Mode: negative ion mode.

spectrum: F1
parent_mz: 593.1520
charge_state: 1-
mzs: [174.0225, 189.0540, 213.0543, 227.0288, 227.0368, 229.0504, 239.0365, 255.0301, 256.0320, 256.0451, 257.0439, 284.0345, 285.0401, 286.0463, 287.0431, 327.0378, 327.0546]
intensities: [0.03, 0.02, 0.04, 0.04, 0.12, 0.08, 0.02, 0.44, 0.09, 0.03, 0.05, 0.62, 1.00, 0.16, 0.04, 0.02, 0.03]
label: [null, "C11H9O3-", "C13H9O3-", null, "C13H7O4-", "C13H9O4-", null, null, null, null, "C14H9O5-", null, "C15H9O6-", null, null, null, null]
Call: C27H30O15, seen as [M-H]-. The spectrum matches kaempferol-3-O-rutinoside, CC1OC(OCC2OC(Oc3c(-c4ccc(O)cc4)oc4cc(O)cc(O)c4c3=O)C(O)C(O)C2O)C(O)C(O)C1O (MSI level 2). The spectrum does not separate it from Kaempferol-3-O-glucoside-3''-rhamnoside (CC1OC(OC2C(O)C(CO)OC(Oc3c(-c4ccc(O)cc4)oc4cc(O)cc(O)c4c3=O)C2O)C(O)C(O)C1O).

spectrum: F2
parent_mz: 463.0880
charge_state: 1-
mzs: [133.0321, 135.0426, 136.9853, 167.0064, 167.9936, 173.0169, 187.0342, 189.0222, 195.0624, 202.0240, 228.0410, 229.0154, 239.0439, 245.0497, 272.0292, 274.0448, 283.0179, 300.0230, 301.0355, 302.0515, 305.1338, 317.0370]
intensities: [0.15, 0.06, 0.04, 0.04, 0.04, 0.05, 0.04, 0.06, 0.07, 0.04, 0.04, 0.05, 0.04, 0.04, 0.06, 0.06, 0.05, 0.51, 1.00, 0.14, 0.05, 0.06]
label: [null, null, null, null, null, null, null, null, null, null, null, null, null, null, null, null, null, null, "C15H9O7- loss of C6H10O5", null, null, null]
Call: Ion C21H19O12-, likely [M-H]- of C21H20O12; structure open. Class: Flavonoids. Confidence 1.00.
Structure candidates for C21H20O12 [M-H]-, most likely first: 8% Hyperoside, O=c1c(OC2OC(CO)C(O)C(O)C2O)c(-c2ccc(O)c(O)c2)oc2cc(O)cc(O)c12; 6% 6-Hydroxyluteolin 7-glucoside, O=c1cc(-c2ccc(O)c(O)c2)oc2cc(OC3OC(CO)C(O)C(O)C3O)c(O)c(O)c12; 86% something else
